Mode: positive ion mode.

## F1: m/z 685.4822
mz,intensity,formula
79.0545,18,C6H7+
81.0701,38,C6H9+
83.0858,15,C6H11+
85.1012,13,C6H13+
91.0541,8,C7H7+
93.0700,26,C7H9+
95.0856,41,C7H11+
105.0697,8,C8H9+
107.0856,21,C8H11+
109.1014,24,C8H13+
113.0002,10,CH6O4P+
119.0856,11,C9H11+
121.1014,15,C9H13+
133.1012,12,C10H13+
135.1168,16,C10H15+
145.1013,6,C11H13+
169.0262,14,C4H10O5P+
173.1333,10,C13H17+
261.2217,15,C18H29O+
313.2735,16,C19H37O3+
317.2479,17,C21H33O2+
573.4886,100,C37H65O4+
Result: Ion C38H70O8P+, likely [M+H]+ of C38H69O8P; structure open. Class: Glycerophospholipids. Estimated probability 1.00. Retention time: 338 s.
Chance of each structure for C38H69O8P [M+H]+: CCC=CCC=CCC=CCCCCCCCC(=O)OC(COC(=O)CCCCCCCCCCCCCCC)COP(=O)(O)OC, p=0.30; CCC=CCC=CCC=CCCCCCCCC(=O)OCC(COP(=O)(O)OC)OC(=O)CCCCCCCCCCCCCCC (in silico), p=0.05; other, p=0.65

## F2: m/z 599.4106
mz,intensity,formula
81.0702,20,C6H9+
93.0700,24,C7H9+
95.0856,23,C7H11+
105.0700,15,C8H9+
107.0856,20,C8H11+
109.1011,20,C8H13+
119.0857,21,C9H11+
121.1011,28,C9H13+
131.0860,14,C10H11+
133.1007,23,C10H13+
145.1014,19,C11H13+
147.0804,22,C10H11O+
157.1014,21,C12H13+
165.0911,63,C10H13O2+
169.1011,14,C13H13+
171.1173,14,C13H15+
181.1227,8,C11H17O2+
183.1166,16,C14H15+
203.1433,21,C14H19O+
221.1539,100,C14H21O2+
287.1995,12,
599.4089,37,precursor
Result: Best ion formula, uncertain: C40H55O4+. Estimated probability 0.81. Retention time: 352 s.

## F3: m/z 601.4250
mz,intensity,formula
81.0701,39,C6H9+
93.0701,53,C7H9+
95.0857,33,C7H11+
105.0701,56,C8H9+
107.0856,48,C8H11+
109.1014,34,C8H13+
119.0857,100,C9H11+
121.1011,61,C9H13+
131.0856,35,C10H11+
133.1013,77,C10H13+
135.1171,30,C10H15+
143.0856,34,C11H11+
145.1013,83,C11H13+
147.1170,43,C11H15+
157.1014,50,C12H13+
159.1171,50,C12H15+
169.1016,31,C13H13+
171.1167,41,C13H15+
173.1322,37,C13H17+
185.1330,34,C14H17+
197.1330,33,C15H17+
209.1325,34,C16H17+
Result: Ion formula C40H57O4+; adduct and structure open. Estimated probability 1.00. Retention time: 357 s.

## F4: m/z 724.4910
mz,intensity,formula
79.0545,21,C6H7+
81.0701,24,C6H9+
91.0544,12,C7H7+
93.0700,31,C7H9+
95.0856,23,C7H11+
105.0700,11,C8H9+
107.0856,23,C8H11+
109.1011,12,C8H13+
113.0000,6,
119.0855,10,C9H11+
121.1012,25,C9H13+
131.0856,8,C10H11+
133.1015,10,C10H13+
135.1170,17,C10H15+
147.1171,6,C11H15+
149.1326,4,
169.0258,7,
173.1329,6,C13H17+
261.2212,7,C18H29O+
317.2476,5,C21H33O2+
335.2582,8,C21H35O3+
595.4727,100,
Result: Ion formula C38H72NNaO8P+; adduct and structure open. Another ion of the same compound would help confirm this. Estimated probability 0.94. Retention time: 369 s.

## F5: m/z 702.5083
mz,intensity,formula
79.0545,9,C6H7+
81.0701,17,C6H9+
83.0857,8,C6H11+
85.1014,7,C6H13+
91.0543,4,
93.0700,14,C7H9+
95.0856,23,C7H11+
97.1013,5,C7H13+
105.0700,4,C8H9+
107.0856,8,C8H11+
109.1013,12,C8H13+
112.9999,3,
119.0856,4,C9H11+
121.1013,9,C9H13+
123.1168,4,C9H15+
133.1012,4,C10H13+
135.1169,7,C10H15+
169.0262,10,C4H10O5P+
184.0735,9,C5H15NO4P+
239.2371,4,
261.2213,4,
573.4882,100,C37H65O4+
Result: Ion formula C38H73NO8P+; adduct and structure open. Class: Glycerophospholipids. Estimated probability 0.99. Retention time: 332 s.

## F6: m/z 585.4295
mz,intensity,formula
81.0701,47,
91.0544,26,
93.0700,64,C7H9+
95.0855,33,C7H11+
105.0700,70,C8H9+
107.0856,46,C8H11+
109.1013,33,C8H13+
119.0856,91,C9H11+
121.1013,77,C9H13+
131.0856,36,C10H11+
133.1012,75,C10H13+
135.1169,29,C10H15+
143.0856,31,C11H11+
145.1013,100,C11H13+
147.1169,42,C11H15+
157.1014,57,C12H13+
159.1171,56,C12H15+
167.1069,31,
169.1015,23,C13H13+
171.1171,38,C13H15+
173.1328,28,C13H17+
197.1328,30,C15H17+
Result: Formula C40H56O3, ion [M+H]+. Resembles Antheraxanthin (CC(C=CC=C(C)C=CC1=C(C)CC(O)CC1(C)C)=CC=CC=C(C)C=CC=C(C)C=CC12OC1(C)CC(O)CC2(C)C) but not peak for peak; possibly an isomer. (Lipids and lipid-like molecules > Prenol lipids). Retention time: 357 s.

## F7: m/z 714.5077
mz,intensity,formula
79.0546,12,C6H7+
81.0700,28,C6H9+
83.0858,10,C6H11+
85.1011,3,
93.0700,19,C7H9+
95.0856,27,C7H11+
107.0858,13,C8H11+
109.1009,12,C8H13+
119.0857,4,
121.1012,15,C9H13+
123.1170,3,
131.0856,3,
133.1012,4,
135.1169,3,
149.1324,3,
159.1166,3,
184.0731,8,C5H15NO4P+
239.2383,3,
262.2532,11,C18H32N+
573.4883,100,C37H65O4+
585.4887,9,C38H65O4+
599.4982,3,
Result: Ion formula C39H73NO8P+; adduct and structure open. Class: Glycerophospholipids. Estimated probability 1.00. Retention time: 338 s.

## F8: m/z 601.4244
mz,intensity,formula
81.0701,47,C6H9+
83.0857,68,C6H11+
93.0700,67,C7H9+
95.0856,58,C7H11+
105.0699,73,C8H9+
107.0856,88,C8H11+
109.1012,48,C8H13+
119.0856,100,C9H11+
121.1012,67,C9H13+
131.0856,41,C10H11+
133.1012,70,C10H13+
143.0855,37,C11H11+
145.1012,95,C11H13+
147.1167,43,C11H15+
157.1013,74,C12H13+
159.1170,60,C12H15+
165.0912,47,C10H13O2+
171.1169,50,C13H15+
183.1168,34,C14H15+
197.1325,41,C15H17+
209.1328,33,C16H17+
221.1533,72,C14H21O2+
Result: Ion formula C40H57O4+; adduct and structure open. Estimated probability 0.98. Retention time: 341 s.

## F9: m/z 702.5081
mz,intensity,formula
79.0545,8,C6H7+
81.0701,17,C6H9+
83.0857,7,C6H11+
85.1013,6,C6H13+
91.0543,4,
93.0700,13,C7H9+
95.0856,20,C7H11+
97.1013,4,C7H13+
105.0699,3,
107.0856,7,C8H11+
109.1012,10,C8H13+
112.9999,3,
119.0855,4,
121.1013,10,C9H13+
123.1170,4,C9H15+
133.1012,4,
135.1168,6,C10H15+
169.0262,9,C4H10O5P+
239.2373,4,
261.2210,4,
313.2741,3,
573.4882,100,C37H65O4+
Result: Ion formula C38H73NO8P+; adduct and structure open. Class: Glycerophospholipids. Estimated probability 0.99. Retention time: 339 s.

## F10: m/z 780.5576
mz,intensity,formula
79.0546,4,C6H7+
81.0702,21,C6H9+
86.0966,8,C5H12N+
93.0700,8,C7H9+
95.0857,14,C7H11+
107.0856,8,C8H11+
109.1013,13,C8H13+
119.0856,4,C9H11+
121.1009,8,C9H13+
123.1168,4,C9H15+
125.0000,4,
133.1014,10,C10H13+
135.1168,5,C10H15+
147.1170,4,C11H15+
184.0736,100,C5H15NO4P+
261.2216,8,C18H29O+
323.2579,23,C20H35O3+
331.2655,4,
335.2575,23,C21H35O3+
337.2743,4,
583.4756,8,
601.4867,6,
Result: PC 36:5, C44H78NO8P, [M+H]+; phosphatidylcholine by its class-specific fragments. Retention time: 372 s.

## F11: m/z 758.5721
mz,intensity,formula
86.0963,10,C5H12N+
95.0858,2,
124.9996,6,C2H6O4P+
184.0735,100,C5H15NO4P+
601.5197,11,C39H69O4+
Result: Lipid: PC 34:2 (C42H80NO8P, [M+H]+). Retention time: 350 s.

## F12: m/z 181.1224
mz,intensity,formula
79.0546,2,
81.0338,3,
81.0701,3,
83.0493,30,C5H7O+
93.0698,3,
95.0492,11,C6H7O+
97.0649,16,C6H9O+
105.0699,2,
107.0856,4,
116.9718,8,
121.1013,8,C9H13+
125.0598,85,C7H9O2+
135.1170,4,C10H15+
139.9881,3,
145.1014,7,C11H13+
163.1119,100,C11H15O+
164.0821,3,
181.1224,39,precursor
Result: Ion formula C11H17O2+; adduct and structure open. Estimated probability 1.00. Retention time: 347 s.

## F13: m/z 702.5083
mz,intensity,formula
79.0545,9,C6H7+
81.0701,19,C6H9+
83.0857,8,C6H11+
85.1014,7,C6H13+
91.0534,3,
93.0700,13,C7H9+
95.0856,20,C7H11+
97.1012,5,C7H13+
105.0700,4,C8H9+
107.0857,8,C8H11+
109.1012,10,C8H13+
112.9998,4,
119.0856,4,C9H11+
121.1012,9,C9H13+
123.1167,5,C9H15+
133.1013,3,
135.1168,5,C10H15+
169.0263,9,C4H10O5P+
239.2369,4,C16H31O+
261.2219,3,
313.2742,3,
573.4882,100,C37H65O4+
Result: Ion formula C38H73NO8P+; adduct and structure open. Class: Glycerophospholipids. Estimated probability 0.99. Retention time: 360 s.

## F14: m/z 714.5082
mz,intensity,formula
79.0546,11,C6H7+
81.0702,20,C6H9+
83.0858,7,C6H11+
85.1012,7,C6H13+
91.0542,5,C7H7+
93.0700,17,C7H9+
95.0856,25,C7H11+
97.1013,5,C7H13+
105.0701,5,C8H9+
107.0857,9,C8H11+
109.1012,12,C8H13+
119.0856,4,
121.1012,10,C9H13+
123.1167,4,
131.0857,4,
133.1013,4,
135.1166,6,C10H15+
184.0733,6,C5H15NO4P+
239.2377,5,C16H31O+
304.2646,4,
573.4882,100,C37H65O4+
585.4886,10,C38H65O4+
Result: Ion formula C39H73NO8P+; adduct and structure open. Class: Glycerophospholipids. Estimated probability 1.00. Retention time: 332 s.

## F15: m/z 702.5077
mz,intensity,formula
79.0544,6,C6H7+
81.0701,13,C6H9+
83.0858,6,C6H11+
85.1013,6,C6H13+
91.0542,4,C7H7+
93.0700,10,C7H9+
95.0856,17,C7H11+
97.1011,3,
105.0699,4,
107.0854,5,C8H11+
109.1012,9,C8H13+
119.0855,5,C9H11+
121.1013,7,C9H13+
123.1169,4,
133.1012,3,
135.1168,5,C10H15+
169.0263,8,C4H10O5P+
239.2375,3,
261.2221,3,
313.2728,4,
317.2486,3,
573.4882,100,C37H65O4+
Result: Ion formula C38H73NO8P+; adduct and structure open. Estimated probability 0.99. Retention time: 365 s.

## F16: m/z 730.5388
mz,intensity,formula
79.0546,14,C6H7+
81.0702,27,C6H9+
83.0858,11,C6H11+
85.1014,10,C6H13+
91.0543,7,C7H7+
93.0701,18,C7H9+
95.0857,35,C7H11+
97.1013,8,C7H13+
105.0701,6,C8H9+
107.0857,12,C8H11+
109.1014,16,C8H13+
113.0000,6,CH6O4P+
119.0856,7,C9H11+
121.1013,13,C9H13+
123.1170,7,C9H15+
133.1013,5,C10H13+
135.1170,10,C10H15+
169.0262,18,C4H10O5P+
184.0735,29,C5H15NO4P+
261.2211,6,C18H29O+
573.4882,56,C37H65O4+
601.5192,100,C39H69O4+
Result: Ion formula C40H77NO8P+; adduct and structure open. Class: Glycerophospholipids. Estimated probability 0.95. Retention time: 335 s.

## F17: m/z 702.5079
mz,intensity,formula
79.0545,8,C6H7+
81.0701,17,C6H9+
83.0857,6,C6H11+
85.1013,7,C6H13+
91.0543,4,
93.0700,11,C7H9+
95.0856,19,C7H11+
97.1012,4,C7H13+
105.0699,4,
107.0856,7,C8H11+
109.1013,10,C8H13+
119.0856,4,
121.1012,8,C9H13+
123.1169,4,C9H15+
133.1010,3,
135.1168,5,C10H15+
147.1172,3,
169.0262,8,C4H10O5P+
239.2371,3,
261.2216,4,
313.2730,3,
573.4882,100,C37H65O4+
Result: Ion formula C38H73NO8P+; adduct and structure open. Class: Glycerophospholipids. Estimated probability 0.99. Retention time: 350 s.

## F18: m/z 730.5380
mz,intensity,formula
79.0545,14,C6H7+
81.0701,28,C6H9+
83.0858,11,C6H11+
85.1013,11,C6H13+
86.0964,8,C5H12N+
91.0545,5,C7H7+
93.0700,17,C7H9+
95.0856,33,C7H11+
97.1012,10,C7H13+
105.0700,7,C8H9+
107.0855,13,C8H11+
109.1013,15,C8H13+
119.0856,6,C9H11+
121.1011,15,C9H13+
123.1169,7,C9H15+
133.1014,6,C10H13+
135.1166,8,C10H15+
149.1329,7,C11H17+
169.0266,15,C4H10O5P+
184.0734,56,C5H15NO4P+
573.4874,43,C37H65O4+
601.5192,100,C39H69O4+
Result: Ion formula C40H77NO8P+; adduct and structure open. Class: Glycerophospholipids. Estimated probability 0.95. Retention time: 330 s.

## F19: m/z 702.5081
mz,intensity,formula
79.0545,10,C6H7+
81.0701,19,C6H9+
83.0857,9,C6H11+
85.1013,7,C6H13+
91.0542,5,C7H7+
93.0700,12,C7H9+
95.0856,20,C7H11+
97.1013,4,
107.0856,8,C8H11+
109.1011,10,C8H13+
119.0857,5,C9H11+
121.1012,11,C9H13+
123.1169,5,C9H15+
131.0854,4,
133.1012,5,C10H13+
135.1168,6,C10H15+
169.0262,9,C4H10O5P+
239.2367,4,
261.2223,3,
313.2730,4,C19H37O3+
317.2463,4,
573.4882,100,C37H65O4+
Result: Ion formula C38H73NO8P+; adduct and structure open. Class: Glycerophospholipids. Estimated probability 0.99. Retention time: 371 s.

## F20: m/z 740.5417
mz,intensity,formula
81.0701,20,C6H9+
83.0857,12,C6H11+
85.1014,11,C6H13+
95.0856,25,C7H11+
97.1014,7,C7H13+
109.1013,13,C8H13+
111.1169,2,
121.1014,2,
123.1170,10,C9H15+
184.0738,11,
239.2382,3,
313.2737,3,
369.7507,2,
390.2607,2,
406.3860,2,
551.5037,100,C35H67O4+
597.4850,4,C32H70O7P+
599.4942,3,
611.5035,3,
Result: phosphatidylglycerol (or its isomer BMP); PG 32:0; C38H75O10P; [M+NH4]+. Retention time: 338 s.

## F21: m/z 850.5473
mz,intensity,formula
79.0545,6,C6H7+
81.0701,20,C6H9+
83.0858,6,C6H11+
85.1013,7,C6H13+
86.0967,6,
91.0542,4,
93.0701,12,C7H9+
95.0857,20,C7H11+
97.1014,4,
107.0855,6,C8H11+
109.1014,9,C8H13+
119.0858,2,
121.1011,8,C9H13+
123.1167,5,C9H15+
124.9998,2,
133.1011,4,
135.1168,5,C10H15+
184.0734,46,C5H15NO4P+
239.2366,3,
313.2727,2,
573.4882,100,C37H65O4+
Result: Ion formula C43H81NO13P+; adduct and structure open. Class: Glycerophospholipids. Estimated probability 0.99. Retention time: 332 s.

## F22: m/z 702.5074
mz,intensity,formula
79.0545,5,C6H7+
81.0094,2,
81.0703,25,C6H9+
83.0857,5,C6H11+
85.1014,10,C6H13+
91.0545,3,
93.0699,12,C7H9+
95.0857,21,C7H11+
97.0082,2,
97.1008,3,
107.0857,4,C8H11+
109.1012,10,C8H13+
113.0000,3,
117.0703,2,
121.1010,3,
123.1168,3,
133.1017,4,
135.1163,5,C10H15+
147.1170,3,
161.1340,3,
169.0263,11,C4H10O5P+
573.4879,100,C37H65O4+
Result: Ion formula C38H73NO8P+; adduct and structure open. Class: Glycerophospholipids. Estimated probability 0.99. Retention time: 355 s.

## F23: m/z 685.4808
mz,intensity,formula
79.0545,10,C6H7+
81.0701,37,C6H9+
83.0859,9,C6H11+
85.1012,10,C6H13+
93.0703,13,C7H9+
95.0859,41,C7H11+
97.1013,7,C7H13+
107.0858,10,C8H11+
109.1014,12,C8H13+
113.0001,10,CH6O4P+
119.0864,6,C9H11+
121.1012,24,C9H13+
133.1019,8,C10H13+
135.1168,22,C10H15+
169.0261,23,C4H10O5P+
181.8141,7,
261.2221,13,C18H29O+
313.2740,9,C19H37O3+
317.2451,8,
361.4374,7,
573.4887,100,C37H65O4+
614.5581,6,
Result: Ion C38H70O8P+, likely [M+H]+ of C38H69O8P; structure open. Estimated probability 0.99. Retention time: 349 s.
Chance of each structure for C38H69O8P [M+H]+: CCC=CCC=CCC=CCCCCCCCC(=O)OC(COC(=O)CCCCCCCCCCCCCCC)COP(=O)(O)OC, p=0.30; CCC=CCC=CCC=CCCCCCCCC(=O)OCC(COP(=O)(O)OC)OC(=O)CCCCCCCCCCCCCCC (in silico), p=0.05; other, p=0.65

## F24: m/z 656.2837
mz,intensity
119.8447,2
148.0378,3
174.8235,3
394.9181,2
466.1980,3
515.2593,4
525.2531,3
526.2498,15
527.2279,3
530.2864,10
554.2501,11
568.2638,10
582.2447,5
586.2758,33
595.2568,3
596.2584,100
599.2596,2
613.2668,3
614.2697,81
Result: Unknown. Retention time: 332 s.

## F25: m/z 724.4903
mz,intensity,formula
79.0544,26,C6H7+
81.0702,24,C6H9+
91.0543,5,C7H7+
93.0701,35,C7H9+
95.0855,27,C7H11+
105.0700,13,C8H9+
107.0861,21,C8H11+
109.1016,5,C8H13+
112.9997,5,
119.0858,11,C9H11+
121.1012,26,C9H13+
133.1012,6,C10H13+
135.1169,16,C10H15+
145.1016,4,C11H13+
147.1172,10,C11H15+
149.1332,4,C11H17+
159.1172,6,C12H15+
161.1327,4,
261.2220,5,C18H29O+
317.2492,5,C21H33O2+
595.4734,100,C35H66NO4P+•
595.5673,4,
Result: Ion formula C38H72NNaO8P+; adduct and structure open. Another ion of the same compound would help confirm this. Estimated probability 0.95. Retention time: 358 s.

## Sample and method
Organism or sample type: Cucumis melo (melon)
MS platform: Q Exactive
Time: 5 days
Treatment: Bacillus subtilis 3610 alone
Material: leaves
Title: bacterized leaves
MassIVE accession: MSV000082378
